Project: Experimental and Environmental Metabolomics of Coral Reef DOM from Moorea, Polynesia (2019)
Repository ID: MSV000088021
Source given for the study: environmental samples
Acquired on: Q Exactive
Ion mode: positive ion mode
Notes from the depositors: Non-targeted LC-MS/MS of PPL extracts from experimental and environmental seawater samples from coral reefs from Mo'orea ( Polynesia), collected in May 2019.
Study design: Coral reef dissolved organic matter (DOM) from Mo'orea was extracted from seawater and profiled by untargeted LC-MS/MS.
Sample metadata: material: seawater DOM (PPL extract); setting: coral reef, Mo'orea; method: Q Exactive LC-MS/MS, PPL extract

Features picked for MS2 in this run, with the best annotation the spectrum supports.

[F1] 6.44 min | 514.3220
strong (>30%): 99.0441 [C5H7O2+]
medium (5-30%): 81.0701 [C6H9+] 87.0442 [C4H7O2+] 89.0598 [C4H9O2+] 99.0805 [C6H11O+] 117.0547 [C5H9O3+] 133.0860 [C6H13O3+] 143.1067 [C8H15O2+] 497.2960 [C23H45O11+ (NH3 lost)]
weak (<5%): 83.0493 93.0700 95.0493 95.0856 107.0857 109.0650 119.0857 123.0802 133.1009 143.0702 147.0804 161.0810 177.1125 187.1329 303.1837 401.1577 419.1722 433.1839 443.2123 461.1779 461.2336 479.1877
Likely formula C23H44O11 ([M+NH4]+, ion C23H48NO11+). (p = 0.94)

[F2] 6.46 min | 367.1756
strong (>30%): 81.0701 [C6H9+] 93.0700 [C7H9+] 95.0491 [C6H7O+] 95.0855 [C7H11+] 107.0856 [C8H11+] 109.0648 [C7H9O+] 109.1014 [C8H13+] 117.0911 [C6H13O2+] 119.0855 [C9H11+] 121.1013 [C9H13+] 123.0804 [C8H11O+] 131.0857 [C10H11+] 133.1012 [C10H13+] 135.0804 [C9H11O+] 145.1013 [C11H13+] 147.0805 [C10H11O+] 149.0964 [C10H13O+] 157.1014 [C12H13+] 159.1170 [C12H15+] 161.0963 [C11H13O+] 165.0910 [C10H13O2+] 171.1168 [C13H15+] 173.0964 [C12H13O+] 191.1068 [C12H15O2+] 229.1229 [C15H17O2+] 243.1382 [C16H19O2+] 257.1540 [C17H21O2+] 271.1331 [C17H19O3+ (C2H8O4 lost)] 285.1489 [C18H21O3+ (CH6O4 lost)] 289.1438 [C17H21O4+ (C2H6O3 lost)] 303.1592 [C18H23O4+ (CH2O2 + H2O lost)] 331.1542 [C19H23O5+ (2 H2O lost)] 331.1909 332.1572 349.1661 350.1667
Likely formula C19H26O7 ([M+H]+, ion C19H27O7+). (p = 0.97)

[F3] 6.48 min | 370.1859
strong (>30%): 104.1071 335.1494 [C18H23O6+ (H2O + NH3 lost)] 353.1599 [C18H25O7+ (NH3 lost)]
medium (5-30%): 86.0966 99.0442 [C5H7O2+] 107.0856 [C8H11+] 119.0856 [C9H11+] 133.1012 [C10H13+] 157.1013 [C12H13+] 159.1170 [C12H15+] 171.1169 [C13H15+] 184.0735 [C9H12O4+•] 201.1276 [C14H17O+] 215.1072 217.1222 [C14H17O2+] 219.1376 [C14H19O2+] 229.1227 [C15H17O2+] 243.1383 [C16H19O2+] 245.1539 [C16H21O2+] 247.1331 [C15H19O3+] 257.1177 [C16H17O3+] 261.1489 [C16H21O3+] 271.1333 [C17H19O3+ (CH9NO4 lost)] 271.1696 275.1283 [C16H19O4+ (C2H9NO3 lost)] 289.1441 [C17H21O4+ (CH7NO3 lost)] 289.1801 293.1392 [C16H21O5+ (C2H7NO2 lost)] 299.1648 303.1235 [C17H19O5+ (CH9NO2 lost)] 307.1544 [C17H23O5+ (CH5NO2 lost)] 317.1386 [C18H21O5+ (2 H2O + NH3 lost)] 317.1755 321.1340 [C17H21O6+ (CH7NO lost)] 335.1865 353.1969
Composition C18H28NO7+; not identified further. (p = 0.99)
